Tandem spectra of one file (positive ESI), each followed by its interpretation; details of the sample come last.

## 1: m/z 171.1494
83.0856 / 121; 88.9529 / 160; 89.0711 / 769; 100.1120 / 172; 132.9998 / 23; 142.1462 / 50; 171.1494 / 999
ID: Ion C9H19N2O+, likely [M+H]+ of C9H18N2O; structure open. Elutes at 97 s.
Annotated peaks: m/z 83.0856 C6H11+ loss of C3H8N2O; m/z 89.0711 C3H9N2O+ loss of C6H10; m/z 100.1120 C6H14N+ loss of C3H5NO; m/z 171.1494 precursor
Ranked candidates for C9H18N2O [M+H]+: 2-amino-N-cyclohexylpropanamide, CC(N)C(=O)NC1CCCCC1 4%; 2-(methylamino)-N-(1-methylcyclopentyl)acetamide, CNCC(=O)NC1(C)CCCC1 4%; 1-Cyclohexyl-3-ethylurea, CCNC(=O)NC1CCCCC1 4%; none of these 88%

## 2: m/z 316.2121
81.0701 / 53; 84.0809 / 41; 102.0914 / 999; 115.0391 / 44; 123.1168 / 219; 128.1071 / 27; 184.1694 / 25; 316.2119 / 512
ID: Ion C16H30NO5+, likely [M+H]+ of C16H29NO5; structure open. Elutes at 101 s.
Annotated peaks: m/z 81.0701 C6H9+; m/z 84.0809 C5H10N+; m/z 102.0914 C5H12NO+; m/z 115.0391 C5H7O3+; m/z 123.1168 C9H15+ loss of C7H15NO5; m/z 316.2119 precursor
Ranked candidates for C16H29NO5 [M+H]+: COC(=O)CCC(=O)OCCN1C(C)(C)CC(O)CC1(C)C 11%; CC1(C)CC(OC(=O)CCCC(=O)O)CC(C)(C)N1CCO (in silico) 3%; COC(=O)CCC(=O)OC1CC(C)(C)N(CCO)C(C)(C)C1 (in silico) 3%; none of these 83%

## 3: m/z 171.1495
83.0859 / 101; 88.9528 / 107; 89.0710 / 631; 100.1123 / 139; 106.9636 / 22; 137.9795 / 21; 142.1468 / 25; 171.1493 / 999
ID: Ion C9H19N2O+, likely [M+H]+ of C9H18N2O; structure open. Elutes at 102 s.
Annotated peaks: m/z 83.0859 C6H11+ loss of C3H8N2O; m/z 89.0710 C3H9N2O+ loss of C6H10; m/z 100.1123 C6H14N+ loss of C3H5NO; m/z 171.1493 precursor
Ranked candidates for C9H18N2O [M+H]+: 2-amino-N-cyclohexylpropanamide, CC(N)C(=O)NC1CCCCC1 4%; 2-(methylamino)-N-(1-methylcyclopentyl)acetamide, CNCC(=O)NC1(C)CCCC1 4%; 1-Cyclohexyl-3-ethylurea, CCNC(=O)NC1CCCCC1 4%; none of these 88%

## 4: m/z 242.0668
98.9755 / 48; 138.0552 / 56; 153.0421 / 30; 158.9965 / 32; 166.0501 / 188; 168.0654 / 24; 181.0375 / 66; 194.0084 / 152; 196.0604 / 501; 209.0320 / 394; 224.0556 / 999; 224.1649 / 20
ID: Best ion formula, uncertain: C10H12NO6+. Elutes at 105 s.
Annotated peaks: m/z 138.0552 C7H8NO2+ loss of C3H4O4; m/z 166.0501 C8H8NO3+ loss of C2H4O3; m/z 196.0604 C9H10NO4+ loss of CH2O2; m/z 209.0320 C9H7NO5+•; m/z 224.0556 C10H10NO5+ loss of H2O

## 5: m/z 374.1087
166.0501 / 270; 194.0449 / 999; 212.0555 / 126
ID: Composition C15H20NO10+; not identified further. Elutes at 109 s.
Annotated peaks: m/z 166.0501 C8H8NO3+; m/z 194.0449 C9H8NO4+ loss of C6H12O6; m/z 212.0555 C9H10NO5+ loss of C6H10O5

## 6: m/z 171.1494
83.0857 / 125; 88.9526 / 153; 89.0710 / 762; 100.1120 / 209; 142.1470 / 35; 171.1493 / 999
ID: Ion C9H19N2O+, likely [M+H]+ of C9H18N2O; structure open. Elutes at 109 s.
Annotated peaks: m/z 83.0857 C6H11+ loss of C3H8N2O; m/z 89.0710 C3H9N2O+ loss of C6H10; m/z 100.1120 C6H14N+ loss of C3H5NO; m/z 171.1493 precursor
Ranked candidates for C9H18N2O [M+H]+: 2-amino-N-cyclohexylpropanamide, CC(N)C(=O)NC1CCCCC1 4%; 2-(methylamino)-N-(1-methylcyclopentyl)acetamide, CNCC(=O)NC1(C)CCCC1 4%; 1-Cyclohexyl-3-ethylurea, CCNC(=O)NC1CCCCC1 4%; none of these 88%

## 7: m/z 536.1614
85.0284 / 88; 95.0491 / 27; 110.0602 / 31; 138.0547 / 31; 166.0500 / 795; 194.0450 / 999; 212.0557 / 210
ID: Composition C21H30NO15+; not identified further. Elutes at 111 s.
Annotated peaks: m/z 85.0284 C4H5O2+; m/z 166.0500 C8H8NO3+; m/z 194.0450 C9H8NO4+; m/z 212.0557 C9H10NO5+

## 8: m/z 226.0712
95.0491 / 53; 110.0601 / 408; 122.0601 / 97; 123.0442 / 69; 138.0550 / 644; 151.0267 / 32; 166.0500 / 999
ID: Composition C10H12NO5+; not identified further. Elutes at 112 s.
Annotated peaks: m/z 95.0491 C6H7O+ loss of C4H5NO4; m/z 110.0601 C6H8NO+ loss of C4H4O4; m/z 122.0601 C7H8NO+ loss of C3H4O4; m/z 123.0442 C7H7O2+ loss of C3H5NO3; m/z 138.0550 C7H8NO2+ loss of C3H4O3; m/z 166.0500 C8H8NO3+ loss of C2H4O2

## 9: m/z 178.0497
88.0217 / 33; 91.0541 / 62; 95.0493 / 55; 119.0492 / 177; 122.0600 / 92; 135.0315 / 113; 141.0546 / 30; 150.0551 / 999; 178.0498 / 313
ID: Composition C9H8NO3+; not identified further. Possibly formed in the source. Elutes at 113 s.
Annotated peaks: m/z 91.0541 C7H7+ loss of C2HNO3; m/z 95.0493 C6H7O+ loss of C3HNO2; m/z 119.0492 C8H7O+ loss of CHNO2; m/z 122.0600 C7H8NO+ loss of C2O2; m/z 135.0315 C7H5NO2+•; m/z 150.0551 C8H8NO2+ loss of CO; m/z 178.0498 precursor

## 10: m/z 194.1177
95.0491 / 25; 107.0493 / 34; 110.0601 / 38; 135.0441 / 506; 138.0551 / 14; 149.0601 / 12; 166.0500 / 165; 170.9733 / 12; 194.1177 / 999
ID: Composition C11H16NO2+; not identified further. Elutes at 118 s.
Annotated peaks: m/z 95.0491 C6H7O+ loss of C5H9NO; m/z 107.0493 C7H7O+ loss of C4H9NO; m/z 110.0601 C6H8NO+ loss of C5H8O; m/z 135.0441 C8H7O2+ loss of C3H9N; m/z 194.1177 precursor

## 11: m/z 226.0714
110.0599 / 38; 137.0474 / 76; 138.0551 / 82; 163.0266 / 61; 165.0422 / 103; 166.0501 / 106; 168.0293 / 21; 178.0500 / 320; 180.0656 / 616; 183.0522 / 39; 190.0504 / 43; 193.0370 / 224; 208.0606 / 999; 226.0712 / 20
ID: Composition C10H12NO5+; not identified further. Elutes at 118 s.
Annotated peaks: m/z 138.0551 C7H8NO2+ loss of C3H4O3; m/z 165.0422 C8H7NO3+•; m/z 166.0501 C8H8NO3+ loss of C2H4O2; m/z 178.0500 C9H8NO3+ loss of CH4O2; m/z 180.0656 C9H10NO3+ loss of CH2O2; m/z 190.0504 C10H8NO3+ loss of 2 H2O; m/z 193.0370 C9H7NO4+•; m/z 208.0606 C10H10NO4+ loss of H2O; m/z 226.0712 precursor

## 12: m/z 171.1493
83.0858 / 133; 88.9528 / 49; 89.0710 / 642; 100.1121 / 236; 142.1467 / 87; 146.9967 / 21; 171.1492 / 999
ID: Ion C9H19N2O+, likely [M+H]+ of C9H18N2O; structure open. Elutes at 119 s.
Annotated peaks: m/z 83.0858 C6H11+ loss of C3H8N2O; m/z 89.0710 C3H9N2O+ loss of C6H10; m/z 100.1121 C6H14N+ loss of C3H5NO; m/z 171.1492 precursor
Ranked candidates for C9H18N2O [M+H]+: 2-amino-N-cyclohexylpropanamide, CC(N)C(=O)NC1CCCCC1 4%; 2-(methylamino)-N-(1-methylcyclopentyl)acetamide, CNCC(=O)NC1(C)CCCC1 4%; 1-Cyclohexyl-3-ethylurea, CCNC(=O)NC1CCCCC1 4%; none of these 88%

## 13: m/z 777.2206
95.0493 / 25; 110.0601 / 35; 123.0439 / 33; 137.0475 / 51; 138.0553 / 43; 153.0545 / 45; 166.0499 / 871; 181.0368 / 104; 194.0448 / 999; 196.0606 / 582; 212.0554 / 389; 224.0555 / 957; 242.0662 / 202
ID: No annotation. Elutes at 125 s.

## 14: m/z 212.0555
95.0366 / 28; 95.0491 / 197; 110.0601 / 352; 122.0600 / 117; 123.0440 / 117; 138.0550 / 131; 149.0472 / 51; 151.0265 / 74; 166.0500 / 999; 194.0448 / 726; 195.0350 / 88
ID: Composition C9H10NO5+; not identified further. Elutes at 127 s.
Annotated peaks: m/z 95.0491 C6H7O+ loss of C3H3NO4; m/z 110.0601 C6H8NO+ loss of C3H2O4; m/z 122.0600 C7H8NO+ loss of C2H2O4; m/z 123.0440 C7H7O2+ loss of C2H3NO3; m/z 138.0550 C7H8NO2+ loss of C2H2O3; m/z 166.0500 C8H8NO3+ loss of CH2O2; m/z 194.0448 C9H8NO4+ loss of H2O

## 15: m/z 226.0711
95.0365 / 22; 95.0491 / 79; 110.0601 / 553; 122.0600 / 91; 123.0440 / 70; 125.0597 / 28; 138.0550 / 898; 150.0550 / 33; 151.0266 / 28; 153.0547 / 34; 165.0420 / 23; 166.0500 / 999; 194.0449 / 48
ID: Level 3: C10H11NO5 | [M+H]+ | HDMBOA or isomer | COc1ccc2c(c1)OC(O)C(=O)N2OC. Elutes at 128 s.
Annotated peaks: m/z 110.0601 C6H8NO+ loss of C4H4O4; m/z 122.0600 C7H8NO+ loss of C3H4O4; m/z 138.0550 C7H8NO2+ loss of C3H4O3; m/z 150.0550 C8H8NO2+ loss of C2H4O3; m/z 166.0500 C8H8NO3+ loss of C2H4O2

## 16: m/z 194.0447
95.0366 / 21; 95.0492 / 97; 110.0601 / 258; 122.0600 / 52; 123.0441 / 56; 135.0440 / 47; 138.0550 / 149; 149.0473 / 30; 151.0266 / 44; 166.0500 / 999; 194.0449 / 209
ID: Composition C9H8NO4+; not identified further. Elutes at 129 s.
Annotated peaks: m/z 95.0492 C6H7O+ loss of C3HNO3; m/z 110.0601 C6H8NO+ loss of C3O3; m/z 122.0600 C7H8NO+ loss of C2O3; m/z 123.0441 C7H7O2+ loss of C2HNO2; m/z 135.0440 C8H7O2+ loss of CHNO2; m/z 138.0550 C7H8NO2+ loss of C2O2; m/z 166.0500 C8H8NO3+ loss of CO; m/z 194.0449 precursor

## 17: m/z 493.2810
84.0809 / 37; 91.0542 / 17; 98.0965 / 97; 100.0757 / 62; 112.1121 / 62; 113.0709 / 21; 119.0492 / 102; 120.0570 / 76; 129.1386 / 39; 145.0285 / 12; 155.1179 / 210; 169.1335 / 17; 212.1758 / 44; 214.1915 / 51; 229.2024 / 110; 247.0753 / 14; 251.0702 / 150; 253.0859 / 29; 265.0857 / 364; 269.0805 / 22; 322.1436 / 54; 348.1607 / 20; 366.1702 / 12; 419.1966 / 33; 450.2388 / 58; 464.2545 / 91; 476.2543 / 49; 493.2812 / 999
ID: Composition C28H37N4O4+; not identified further. Possibly formed in the source. Elutes at 129 s.
Annotated peaks: m/z 84.0809 C5H10N+; m/z 91.0542 C7H7+; m/z 98.0965 C6H12N+; m/z 100.0757 C5H10NO+; m/z 112.1121 C7H14N+; m/z 113.0709 C5H9N2O+; m/z 119.0492 C8H7O+; m/z 120.0570 C8H8O+•; m/z 129.1386 C7H17N2+; m/z 155.1179 C8H15N2O+; m/z 169.1335 C9H17N2O+; m/z 212.1758 C11H22N3O+; m/z 214.1915 C11H24N3O+; m/z 229.2024 C11H25N4O+; m/z 251.0702 C16H11O3+; m/z 253.0859 C16H13O3+; m/z 265.0857 C17H13O3+; m/z 269.0805 C16H13O4+; m/z 322.1436 C20H20NO3+ loss of C8H17N3O; m/z 348.1607 C22H22NO3+ loss of C6H15N3O; m/z 419.1966 C25H27N2O4+ loss of C3H10N2; m/z 450.2388 C26H32N3O4+ loss of C2H5N; m/z 464.2545 C27H34N3O4+ loss of CH3N; m/z 476.2543 C28H34N3O4+ loss of NH3; m/z 493.2812 precursor

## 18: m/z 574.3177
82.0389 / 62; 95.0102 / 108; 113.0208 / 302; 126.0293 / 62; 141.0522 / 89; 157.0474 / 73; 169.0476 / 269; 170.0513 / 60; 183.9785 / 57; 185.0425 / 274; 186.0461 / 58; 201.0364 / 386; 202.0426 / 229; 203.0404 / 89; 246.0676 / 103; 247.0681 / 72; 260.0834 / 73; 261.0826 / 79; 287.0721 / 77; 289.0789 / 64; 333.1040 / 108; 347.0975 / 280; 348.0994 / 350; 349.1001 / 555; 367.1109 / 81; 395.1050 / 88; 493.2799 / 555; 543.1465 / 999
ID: No annotation. Elutes at 131 s.

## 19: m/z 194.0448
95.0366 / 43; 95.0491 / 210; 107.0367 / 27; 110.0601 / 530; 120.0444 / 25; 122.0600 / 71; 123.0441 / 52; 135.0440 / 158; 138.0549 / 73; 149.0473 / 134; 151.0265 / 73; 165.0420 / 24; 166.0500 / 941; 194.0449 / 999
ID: Composition C9H8NO4+; not identified further. Elutes at 134 s.
Annotated peaks: m/z 95.0491 C6H7O+ loss of C3HNO3; m/z 110.0601 C6H8NO+ loss of C3O3; m/z 122.0600 C7H8NO+ loss of C2O3; m/z 123.0441 C7H7O2+ loss of C2HNO2; m/z 135.0440 C8H7O2+ loss of CHNO2; m/z 138.0549 C7H8NO2+ loss of C2O2; m/z 149.0473 C8H7NO2+•; m/z 166.0500 C8H8NO3+ loss of CO; m/z 194.0449 precursor

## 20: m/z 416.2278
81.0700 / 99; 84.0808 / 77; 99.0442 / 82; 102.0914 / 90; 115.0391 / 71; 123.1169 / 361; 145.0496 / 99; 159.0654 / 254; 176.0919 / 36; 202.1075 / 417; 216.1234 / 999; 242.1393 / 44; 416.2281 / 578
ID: Ion C20H34NO8+, likely [M+H]+ of C20H33NO8; structure open. Elutes at 135 s.
Annotated peaks: m/z 81.0700 C6H9+; m/z 84.0808 C5H10N+; m/z 99.0442 C5H7O2+; m/z 102.0914 C5H12NO+; m/z 115.0391 C5H7O3+; m/z 123.1169 C9H15+; m/z 145.0496 C6H9O4+; m/z 159.0654 C7H11O4+; m/z 202.1075 C9H16NO4+; m/z 216.1234 C10H18NO4+; m/z 242.1393 C12H20NO4+ loss of C8H14O4; m/z 416.2281 precursor

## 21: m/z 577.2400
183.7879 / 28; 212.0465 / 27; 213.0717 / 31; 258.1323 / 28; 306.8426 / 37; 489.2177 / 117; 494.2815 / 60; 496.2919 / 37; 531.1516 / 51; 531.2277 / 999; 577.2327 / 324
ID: No confident match or formula. Elutes at 137 s.

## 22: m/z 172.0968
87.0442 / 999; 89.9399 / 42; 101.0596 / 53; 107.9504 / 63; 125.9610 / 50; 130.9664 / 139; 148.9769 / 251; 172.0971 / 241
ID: Composition C8H14NO3+; not identified further. Possibly formed in the source. Elutes at 140 s.
Annotated peaks: m/z 87.0442 C4H7O2+ loss of C4H7NO; m/z 101.0596 C5H9O2+ loss of C3H5NO; m/z 172.0971 precursor

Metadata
Species: Zea mays
Acquired on: Q-Exactive
Preparation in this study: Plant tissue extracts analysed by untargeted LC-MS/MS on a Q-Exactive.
Material: root
Treatment: uninoculated control
Time: time point T3
Data set: Corn Time Laps II
Repository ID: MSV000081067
